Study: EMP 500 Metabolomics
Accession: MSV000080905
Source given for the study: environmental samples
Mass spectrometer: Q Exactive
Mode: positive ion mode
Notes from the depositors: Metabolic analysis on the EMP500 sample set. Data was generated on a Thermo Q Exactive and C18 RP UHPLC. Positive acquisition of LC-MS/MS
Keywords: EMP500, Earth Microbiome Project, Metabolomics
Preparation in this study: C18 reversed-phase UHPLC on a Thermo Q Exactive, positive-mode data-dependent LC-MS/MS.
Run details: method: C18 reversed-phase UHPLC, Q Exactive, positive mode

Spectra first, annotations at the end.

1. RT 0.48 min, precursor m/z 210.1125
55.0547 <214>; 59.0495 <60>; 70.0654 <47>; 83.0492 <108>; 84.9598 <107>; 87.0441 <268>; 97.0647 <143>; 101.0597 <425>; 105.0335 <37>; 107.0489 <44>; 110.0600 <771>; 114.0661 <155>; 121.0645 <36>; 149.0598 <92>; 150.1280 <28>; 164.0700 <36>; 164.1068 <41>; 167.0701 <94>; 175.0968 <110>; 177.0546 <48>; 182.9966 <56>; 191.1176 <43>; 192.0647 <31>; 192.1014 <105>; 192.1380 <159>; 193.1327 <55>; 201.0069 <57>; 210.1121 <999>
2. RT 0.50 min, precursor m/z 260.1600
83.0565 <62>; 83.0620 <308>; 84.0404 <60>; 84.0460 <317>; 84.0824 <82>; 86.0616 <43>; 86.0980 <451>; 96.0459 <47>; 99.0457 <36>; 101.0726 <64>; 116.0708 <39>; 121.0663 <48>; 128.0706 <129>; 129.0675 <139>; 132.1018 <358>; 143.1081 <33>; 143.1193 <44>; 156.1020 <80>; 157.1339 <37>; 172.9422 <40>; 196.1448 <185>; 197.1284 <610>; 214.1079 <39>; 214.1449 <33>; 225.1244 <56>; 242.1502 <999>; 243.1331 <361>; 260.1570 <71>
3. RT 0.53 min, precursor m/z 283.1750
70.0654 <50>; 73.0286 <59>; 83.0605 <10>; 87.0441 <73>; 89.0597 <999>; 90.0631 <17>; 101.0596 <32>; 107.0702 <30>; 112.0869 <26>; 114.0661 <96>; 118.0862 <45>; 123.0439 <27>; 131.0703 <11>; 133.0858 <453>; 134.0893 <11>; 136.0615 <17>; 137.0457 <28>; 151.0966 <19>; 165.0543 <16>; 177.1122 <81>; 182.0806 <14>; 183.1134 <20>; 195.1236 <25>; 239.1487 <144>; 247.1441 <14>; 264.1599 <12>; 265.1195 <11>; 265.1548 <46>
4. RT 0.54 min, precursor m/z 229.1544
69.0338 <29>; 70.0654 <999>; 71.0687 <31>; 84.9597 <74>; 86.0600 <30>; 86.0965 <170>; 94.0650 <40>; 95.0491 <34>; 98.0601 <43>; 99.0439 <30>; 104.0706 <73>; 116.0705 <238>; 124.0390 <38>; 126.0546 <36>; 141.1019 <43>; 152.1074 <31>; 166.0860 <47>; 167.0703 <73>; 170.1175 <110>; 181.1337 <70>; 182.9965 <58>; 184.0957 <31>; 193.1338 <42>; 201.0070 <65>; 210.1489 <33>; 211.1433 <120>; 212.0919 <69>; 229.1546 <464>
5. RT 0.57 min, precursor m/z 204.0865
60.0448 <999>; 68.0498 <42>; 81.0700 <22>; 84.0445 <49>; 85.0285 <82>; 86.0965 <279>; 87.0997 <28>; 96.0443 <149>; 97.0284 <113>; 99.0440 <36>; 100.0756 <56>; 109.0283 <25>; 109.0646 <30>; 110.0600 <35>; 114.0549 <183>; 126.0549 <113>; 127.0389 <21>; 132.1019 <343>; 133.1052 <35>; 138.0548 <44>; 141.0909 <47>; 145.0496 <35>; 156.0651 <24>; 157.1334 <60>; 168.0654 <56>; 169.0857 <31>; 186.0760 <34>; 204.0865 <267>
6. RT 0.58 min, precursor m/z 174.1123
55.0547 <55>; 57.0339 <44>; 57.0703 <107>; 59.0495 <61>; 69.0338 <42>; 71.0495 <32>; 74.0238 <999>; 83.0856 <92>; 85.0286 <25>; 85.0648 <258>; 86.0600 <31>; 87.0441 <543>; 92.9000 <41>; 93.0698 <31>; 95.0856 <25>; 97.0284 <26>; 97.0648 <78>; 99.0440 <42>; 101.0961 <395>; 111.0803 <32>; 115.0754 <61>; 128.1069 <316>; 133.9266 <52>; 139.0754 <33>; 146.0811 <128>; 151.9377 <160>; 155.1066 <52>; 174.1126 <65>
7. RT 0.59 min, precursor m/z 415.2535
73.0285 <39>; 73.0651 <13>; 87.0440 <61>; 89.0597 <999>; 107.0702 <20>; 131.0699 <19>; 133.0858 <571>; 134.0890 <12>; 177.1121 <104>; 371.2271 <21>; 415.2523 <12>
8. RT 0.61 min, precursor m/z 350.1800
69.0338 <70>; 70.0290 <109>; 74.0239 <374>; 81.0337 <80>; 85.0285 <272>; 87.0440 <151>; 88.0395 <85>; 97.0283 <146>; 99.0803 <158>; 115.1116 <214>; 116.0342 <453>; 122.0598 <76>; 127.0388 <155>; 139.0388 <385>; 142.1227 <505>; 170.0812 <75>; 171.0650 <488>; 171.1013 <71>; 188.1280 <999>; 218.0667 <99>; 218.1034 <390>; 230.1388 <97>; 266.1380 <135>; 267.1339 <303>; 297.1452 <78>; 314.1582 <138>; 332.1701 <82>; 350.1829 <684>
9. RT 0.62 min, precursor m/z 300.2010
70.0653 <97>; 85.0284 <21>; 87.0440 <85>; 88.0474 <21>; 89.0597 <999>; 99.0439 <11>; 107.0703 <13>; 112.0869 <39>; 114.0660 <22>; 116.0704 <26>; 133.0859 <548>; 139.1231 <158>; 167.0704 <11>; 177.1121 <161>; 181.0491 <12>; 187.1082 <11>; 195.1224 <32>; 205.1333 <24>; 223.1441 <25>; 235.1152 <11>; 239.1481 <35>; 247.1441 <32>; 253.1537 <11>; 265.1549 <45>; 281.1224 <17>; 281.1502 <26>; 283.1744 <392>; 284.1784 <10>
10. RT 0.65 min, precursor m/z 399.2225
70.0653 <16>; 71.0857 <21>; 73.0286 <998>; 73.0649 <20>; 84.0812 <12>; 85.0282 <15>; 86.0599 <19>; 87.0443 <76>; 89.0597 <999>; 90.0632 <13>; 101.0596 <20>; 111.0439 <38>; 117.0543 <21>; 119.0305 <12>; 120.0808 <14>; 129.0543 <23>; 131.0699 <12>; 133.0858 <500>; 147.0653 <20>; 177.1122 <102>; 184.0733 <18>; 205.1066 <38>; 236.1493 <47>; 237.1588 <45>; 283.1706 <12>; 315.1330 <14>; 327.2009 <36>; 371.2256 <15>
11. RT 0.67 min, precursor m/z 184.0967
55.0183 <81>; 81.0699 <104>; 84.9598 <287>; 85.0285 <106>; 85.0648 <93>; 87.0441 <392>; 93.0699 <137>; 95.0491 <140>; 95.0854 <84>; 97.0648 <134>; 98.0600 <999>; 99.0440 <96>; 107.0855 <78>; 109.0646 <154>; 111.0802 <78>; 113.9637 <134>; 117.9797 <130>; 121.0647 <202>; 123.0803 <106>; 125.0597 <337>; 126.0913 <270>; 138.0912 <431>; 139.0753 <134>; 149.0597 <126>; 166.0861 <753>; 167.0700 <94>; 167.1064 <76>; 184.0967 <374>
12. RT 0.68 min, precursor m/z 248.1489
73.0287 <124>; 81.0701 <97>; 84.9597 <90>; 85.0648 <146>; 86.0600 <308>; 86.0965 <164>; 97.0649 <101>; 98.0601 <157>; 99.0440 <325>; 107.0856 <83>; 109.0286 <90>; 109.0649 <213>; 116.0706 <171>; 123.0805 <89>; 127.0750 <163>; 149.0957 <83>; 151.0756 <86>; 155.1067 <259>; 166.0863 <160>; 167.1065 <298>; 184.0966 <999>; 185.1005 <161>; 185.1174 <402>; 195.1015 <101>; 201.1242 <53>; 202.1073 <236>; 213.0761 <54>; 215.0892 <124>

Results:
1 (210.1125): Ion formula C11H16NO3+; adduct and structure open.
2 (260.1600): Ion C11H22N3O4+, likely [M+H]+ of C11H21N3O4; structure open. Class: Carboxylic acids and derivatives.
Candidates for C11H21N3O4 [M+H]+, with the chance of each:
- Gln-Ile, CCC(C)C(NC(=O)C(N)CCC(N)=O)C(=O)O: 10%
- Gln-Leu, CC(C)CC(NC(=O)C(N)CCC(N)=O)C(=O)O: 6%
- not listed: 84%
3 (283.1750): Tentative: Hexaethylene glycol (C12H26O7, [M+H]+), OCCOCCOCCOCCOCCOCCO, or a close isomer. (Organic oxygen compounds / Organooxygen compounds)
4 (229.1544): Ion C11H21N2O3+, likely [M+H]+ of C11H20N2O3; structure open. Class: Carboxylic acids and derivatives.
Candidates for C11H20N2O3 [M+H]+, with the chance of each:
- Pro-ile, CCC(C)C(NC(=O)C1CCCN1)C(=O)O: 7%
- Leucylproline, CC(C)CC(N)C(=O)N1CCCC1C(=O)O: 3%
- not listed: 90%
5 (204.0865): Main product ions: 132.1019 C6H14NO2+, 60.0448 C2H6NO+. Ion formula C8H14NO5+; adduct and structure open.
6 (174.1123): Ion C8H16NO3+, likely [M+H]+ of C8H15NO3; structure open. Class: Carboxylic acids and derivatives.
Candidates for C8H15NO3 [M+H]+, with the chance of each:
- 2-amino-4-oxooctanoic acid, CCCCC(=O)CC(N)C(=O)O: 12%
- CC(C)CC(=O)CC(N)C(=O)O (in silico): 4%
- not listed: 84%
7 (415.2535): C18H38O10, [M+H]+: Nonaethylene glycol or an isomer (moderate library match). OCCOCCOCCOCCOCCOCCOCCOCCOCCO. Compound class: Organic oxygen compounds / Organooxygen compounds.
8 (350.1800): Ion C15H28NO8+, likely [M+H]+ of C15H27NO8; structure open.
9 (300.2010): C12H26O7, seen as [M+NH4]+; assigned to Hexaethylene glycol, OCCOCCOCCOCCOCCOCCO. Class: Organooxygen compounds.
Candidates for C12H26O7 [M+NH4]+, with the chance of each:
- Hexaethylene glycol, OCCOCCOCCOCCOCCOCCO: 92%
- not listed: 8%
10 (399.2225): Ion C17H35O10+, likely [M+H]+ of C17H34O10; structure open.
Candidates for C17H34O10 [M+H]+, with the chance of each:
- O=COCCOCCOCCOCCOCCOCCOCCOCCO (in silico): 17%
- O=C(O)CCOCCOCCOCCOCCOCCOCCOCCO: 15%
- not listed: 68%
11 (184.0967): Ion formula C9H14NO3+; adduct and structure open.
12 (248.1489): Ion formula C11H22NO5+; adduct and structure open.
